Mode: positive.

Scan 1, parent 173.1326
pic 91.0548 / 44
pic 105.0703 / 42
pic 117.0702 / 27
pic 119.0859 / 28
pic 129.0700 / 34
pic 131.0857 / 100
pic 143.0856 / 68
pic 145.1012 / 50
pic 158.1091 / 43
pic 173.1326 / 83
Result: Ion formula C13H17+; adduct and structure open. CE 27.5.
Annotated peaks: 173.1326 C13H17+ (precursor) | 158.1091 C12H14+• | 145.1012 C11H13+ | 143.0856 C11H11+ | 131.0857 C10H11+ | 129.0700 C10H9+ | 119.0859 C9H11+ | 117.0702 C9H9+ | 105.0703 C8H9+ | 91.0548 C7H7+

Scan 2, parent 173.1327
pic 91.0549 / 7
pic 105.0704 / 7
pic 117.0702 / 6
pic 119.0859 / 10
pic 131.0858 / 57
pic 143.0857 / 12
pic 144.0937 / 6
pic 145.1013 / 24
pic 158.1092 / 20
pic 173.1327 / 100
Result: Ion formula C13H17+; adduct and structure open. CE 27.5.
Annotated peaks: 173.1327 C13H17+ (precursor) | 158.1092 C12H14+• | 145.1013 C11H13+ | 144.0937 C11H12+• | 143.0857 C11H11+ | 131.0858 C10H11+ | 119.0859 C9H11+ | 117.0702 C9H9+ | 105.0704 C8H9+ | 91.0549 C7H7+

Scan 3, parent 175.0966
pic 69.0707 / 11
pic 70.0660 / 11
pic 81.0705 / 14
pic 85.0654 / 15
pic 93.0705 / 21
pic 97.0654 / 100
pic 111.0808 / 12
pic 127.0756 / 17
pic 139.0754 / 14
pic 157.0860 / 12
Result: Formula only (level 4): C8H14O4, [M+H]+. CE 27.5.
Annotated peaks: 157.0860 C8H13O3+ | 139.0754 C8H11O2+ | 127.0756 C7H11O2+ | 111.0808 C7H11O+ | 97.0654 C6H9O+ | 93.0705 C7H9+ | 85.0654 C5H9O+ | 81.0705 C6H9+ | 69.0707 C5H9+

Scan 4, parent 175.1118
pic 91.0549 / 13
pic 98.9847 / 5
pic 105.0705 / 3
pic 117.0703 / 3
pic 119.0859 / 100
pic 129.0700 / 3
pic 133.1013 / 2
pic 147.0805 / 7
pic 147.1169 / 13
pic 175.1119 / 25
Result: Ion formula C12H15O+; adduct and structure open. CE 27.5.
Annotated peaks: 175.1119 C12H15O+ (precursor) | 147.1169 C11H15+ | 147.0805 C10H11O+ | 119.0859 C9H11+ | 91.0549 C7H7+

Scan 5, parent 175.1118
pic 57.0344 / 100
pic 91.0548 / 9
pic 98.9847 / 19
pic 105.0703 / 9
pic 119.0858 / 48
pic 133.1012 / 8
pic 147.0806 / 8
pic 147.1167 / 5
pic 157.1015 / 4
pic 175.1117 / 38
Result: Ion formula C12H15O+; adduct and structure open. CE 27.5.
Annotated peaks: 175.1117 C12H15O+ (precursor) | 147.1167 C11H15+ | 147.0806 C10H11O+ | 133.1012 C10H13+ | 119.0858 C9H11+ | 105.0703 C8H9+ | 91.0548 C7H7+ | 57.0344 C3H5O+

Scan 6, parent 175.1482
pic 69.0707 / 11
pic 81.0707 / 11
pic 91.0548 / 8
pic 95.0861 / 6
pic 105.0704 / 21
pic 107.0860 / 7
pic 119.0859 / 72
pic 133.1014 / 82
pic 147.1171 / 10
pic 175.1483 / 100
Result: Ion formula C13H19+; adduct and structure open. CE 27.5.
Annotated peaks: 175.1483 C13H19+ (precursor) | 147.1171 C11H15+ | 133.1014 C10H13+ | 119.0859 C9H11+ | 107.0860 C8H11+ | 105.0704 C8H9+ | 95.0861 C7H11+ | 91.0548 C7H7+ | 81.0707 C6H9+ | 69.0707 C5H9+
Candidates for C13H20O [M+H-H2O]+, with the chance of each: 0.12 2,5,5-trimethyl-1,3,6,7-tetrahydronaphthalen-2-ol, CC1(O)CC=C2C(=CCCC2(C)C)C1 | 0.03 CC1=CC2=CC(O)CC(C)(C)C2CC1 (in silico) | 0.85 not listed

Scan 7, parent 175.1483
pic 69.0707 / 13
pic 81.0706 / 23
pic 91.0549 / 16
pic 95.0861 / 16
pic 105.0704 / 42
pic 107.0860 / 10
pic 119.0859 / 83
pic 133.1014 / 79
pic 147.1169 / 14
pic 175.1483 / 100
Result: Ion formula C13H19+; adduct and structure open. CE 27.5.
Annotated peaks: 175.1483 C13H19+ (precursor) | 147.1169 C11H15+ | 133.1014 C10H13+ | 119.0859 C9H11+ | 107.0860 C8H11+ | 105.0704 C8H9+ | 95.0861 C7H11+ | 91.0549 C7H7+ | 81.0706 C6H9+ | 69.0707 C5H9+
Candidates for C13H20O [M+H-H2O]+, with the chance of each: 0.12 2,5,5-trimethyl-1,3,6,7-tetrahydronaphthalen-2-ol, CC1(O)CC=C2C(=CCCC2(C)C)C1 | 0.03 CC1=CC2=CC(O)CC(C)(C)C2CC1 (in silico) | 0.85 not listed

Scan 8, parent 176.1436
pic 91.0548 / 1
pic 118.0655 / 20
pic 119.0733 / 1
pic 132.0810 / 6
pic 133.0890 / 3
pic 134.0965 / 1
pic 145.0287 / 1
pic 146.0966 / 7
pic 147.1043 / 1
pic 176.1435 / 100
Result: Ion formula C12H18N+; adduct and structure open. CE 27.5.
Annotated peaks: 176.1435 C12H18N+ (precursor) | 146.0966 C10H12N+ | 134.0965 C9H12N+ | 133.0890 C9H11N+• | 132.0810 C9H10N+ | 118.0655 C8H8N+

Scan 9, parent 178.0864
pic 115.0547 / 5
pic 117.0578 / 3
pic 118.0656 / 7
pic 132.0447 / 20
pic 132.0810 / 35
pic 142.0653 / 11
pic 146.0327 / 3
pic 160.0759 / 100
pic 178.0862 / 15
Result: Likely formula C10H11NO2 ([M+H]+, ion C10H12NO2+). CE 27.5.
Annotated peaks: 178.0862 C10H12NO2+ (precursor) | 160.0759 C10H10NO+ | 142.0653 C10H8N+ | 132.0810 C9H10N+ | 132.0447 C8H6NO+ | 118.0656 C8H8N+ | 115.0547 C9H7+
Candidates for C10H11NO2 [M+H]+, with the chance of each: 0.09 3-(2-hydroxyethyl)-1,3-dihydroindol-2-one, O=C1Nc2ccccc2C1CCO | 0.08 3-hydroxy-1,3,4,5-tetrahydro-1-benzazepin-2-one, O=C1Nc2ccccc2CCC1O | 0.04 3a-Hydroxyfuroindoline, OC12CCOC1Nc1ccccc12 | 0.03 CC1c2ccccc2NC(=O)C1O (in silico) | 0.76 not listed

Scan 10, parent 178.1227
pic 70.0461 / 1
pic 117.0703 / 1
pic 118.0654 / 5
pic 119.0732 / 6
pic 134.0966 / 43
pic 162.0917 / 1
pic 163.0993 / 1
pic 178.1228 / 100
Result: Likely formula C11H15NO ([M+H]+, ion C11H16NO+). CE 27.5.
Annotated peaks: 178.1228 C11H16NO+ (precursor) | 134.0966 C9H12N+ | 119.0732 C8H9N+• | 118.0654 C8H8N+

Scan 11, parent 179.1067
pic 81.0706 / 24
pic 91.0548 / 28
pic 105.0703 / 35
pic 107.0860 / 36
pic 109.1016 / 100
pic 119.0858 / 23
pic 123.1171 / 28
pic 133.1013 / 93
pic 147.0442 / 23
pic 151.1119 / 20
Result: Ion formula C11H15O2+; adduct and structure open. CE 27.5.
Annotated peaks: 151.1119 C10H15O+ | 133.1013 C10H13+ | 123.1171 C9H15+ | 119.0858 C9H11+ | 109.1016 C8H13+ | 107.0860 C8H11+ | 105.0703 C8H9+ | 91.0548 C7H7+ | 81.0706 C6H9+

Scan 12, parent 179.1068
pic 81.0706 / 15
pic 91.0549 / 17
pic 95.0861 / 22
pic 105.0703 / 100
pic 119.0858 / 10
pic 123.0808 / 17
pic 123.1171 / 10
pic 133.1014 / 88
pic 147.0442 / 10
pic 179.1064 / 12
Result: Ion formula C11H15O2+; adduct and structure open. CE 27.5.
Annotated peaks: 179.1064 C11H15O2+ (precursor) | 133.1014 C10H13+ | 123.1171 C9H15+ | 123.0808 C8H11O+ | 119.0858 C9H11+ | 105.0703 C8H9+ | 95.0861 C7H11+ | 91.0549 C7H7+ | 81.0706 C6H9+

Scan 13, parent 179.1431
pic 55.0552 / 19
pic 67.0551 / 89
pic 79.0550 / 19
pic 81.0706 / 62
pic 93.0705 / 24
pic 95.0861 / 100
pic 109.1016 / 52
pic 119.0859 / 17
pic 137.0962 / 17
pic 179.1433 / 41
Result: Ion formula C12H19O+; adduct and structure open. CE 27.5.
Annotated peaks: 179.1433 C12H19O+ (precursor) | 137.0962 C9H13O+ | 119.0859 C9H11+ | 109.1016 C8H13+ | 95.0861 C7H11+ | 93.0705 C7H9+ | 81.0706 C6H9+ | 79.0550 C6H7+ | 67.0551 C5H7+ | 55.0552 C4H7+

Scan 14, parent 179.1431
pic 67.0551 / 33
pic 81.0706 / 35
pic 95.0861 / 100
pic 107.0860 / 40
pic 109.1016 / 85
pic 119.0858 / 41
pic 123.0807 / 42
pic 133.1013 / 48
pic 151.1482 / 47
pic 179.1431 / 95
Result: Ion formula C12H19O+; adduct and structure open. CE 27.5.
Annotated peaks: 179.1431 C12H19O+ (precursor) | 151.1482 C11H19+ | 133.1013 C10H13+ | 123.0807 C8H11O+ | 119.0858 C9H11+ | 109.1016 C8H13+ | 107.0860 C8H11+ | 95.0861 C7H11+ | 81.0706 C6H9+ | 67.0551 C5H7+

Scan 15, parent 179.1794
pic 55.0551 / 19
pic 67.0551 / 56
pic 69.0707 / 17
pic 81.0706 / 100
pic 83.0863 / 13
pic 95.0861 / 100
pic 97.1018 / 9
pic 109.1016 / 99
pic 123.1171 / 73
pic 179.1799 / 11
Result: Ion formula C13H23+; adduct and structure open. CE 27.5.
Annotated peaks: 179.1799 C13H23+ (precursor) | 123.1171 C9H15+ | 109.1016 C8H13+ | 97.1018 C7H13+ | 95.0861 C7H11+ | 83.0863 C6H11+ | 81.0706 C6H9+ | 69.0707 C5H9+ | 67.0551 C5H7+ | 55.0551 C4H7+

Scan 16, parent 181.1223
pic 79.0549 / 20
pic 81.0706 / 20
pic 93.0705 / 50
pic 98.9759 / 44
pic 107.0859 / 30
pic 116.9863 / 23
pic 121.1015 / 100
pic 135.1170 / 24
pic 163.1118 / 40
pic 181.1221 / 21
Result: Ion formula C11H17O2+; adduct and structure open. CE 27.5.
Annotated peaks: 181.1221 C11H17O2+ (precursor) | 163.1118 C11H15O+ | 135.1170 C10H15+ | 121.1015 C9H13+ | 107.0859 C8H11+ | 93.0705 C7H9+ | 81.0706 C6H9+ | 79.0549 C6H7+

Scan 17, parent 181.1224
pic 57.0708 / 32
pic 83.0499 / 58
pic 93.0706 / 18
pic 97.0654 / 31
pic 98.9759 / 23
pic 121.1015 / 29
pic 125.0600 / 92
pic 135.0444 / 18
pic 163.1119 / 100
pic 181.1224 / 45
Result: Likely formula C11H16O2 ([M+H]+, ion C11H17O2+). CE 27.5.
Annotated peaks: 181.1224 C11H17O2+ (precursor) | 163.1119 C11H15O+ | 125.0600 C7H9O2+ | 121.1015 C9H13+ | 97.0654 C6H9O+ | 93.0706 C7H9+ | 83.0499 C5H7O+ | 57.0708 C4H9+

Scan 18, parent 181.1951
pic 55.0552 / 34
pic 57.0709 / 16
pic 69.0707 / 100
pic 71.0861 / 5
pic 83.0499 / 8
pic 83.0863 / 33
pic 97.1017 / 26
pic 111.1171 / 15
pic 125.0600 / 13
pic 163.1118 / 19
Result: Ion formula C13H25+; adduct and structure open. CE 27.5.
Annotated peaks: 111.1171 C8H15+ | 97.1017 C7H13+ | 83.0863 C6H11+ | 71.0861 C5H11+ | 69.0707 C5H9+ | 57.0709 C4H9+ | 55.0552 C4H7+

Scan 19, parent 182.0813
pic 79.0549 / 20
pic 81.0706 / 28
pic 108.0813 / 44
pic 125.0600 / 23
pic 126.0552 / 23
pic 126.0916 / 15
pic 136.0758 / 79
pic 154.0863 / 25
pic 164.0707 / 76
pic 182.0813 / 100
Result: Likely formula C9H11NO3 ([M+H]+, ion C9H12NO3+). CE 27.5.
Annotated peaks: 182.0813 C9H12NO3+ (precursor) | 164.0707 C9H10NO2+ | 154.0863 C8H12NO2+ | 136.0758 C8H10NO+ | 126.0916 C7H12NO+ | 126.0552 C6H8NO2+ | 125.0600 C7H9O2+ | 108.0813 C7H10N+ | 81.0706 C6H9+ | 79.0549 C6H7+

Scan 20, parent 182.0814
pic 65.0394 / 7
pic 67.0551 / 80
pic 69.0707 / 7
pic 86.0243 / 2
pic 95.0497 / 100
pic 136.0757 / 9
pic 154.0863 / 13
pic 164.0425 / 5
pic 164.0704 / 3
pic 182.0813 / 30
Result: Ion formula C9H12NO3+; adduct and structure open. CE 27.5.
Annotated peaks: 182.0813 C9H12NO3+ (precursor) | 154.0863 C8H12NO2+ | 136.0757 C8H10NO+ | 95.0497 C6H7O+ | 69.0707 C5H9+ | 67.0551 C5H7+ | 65.0394 C5H5+

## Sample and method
Organism listed for the study: Melia azedarach
MS platform: Q Exactive
Data set: Reference metabolome of Melia azedarach, several tissues, redundant spectra removed
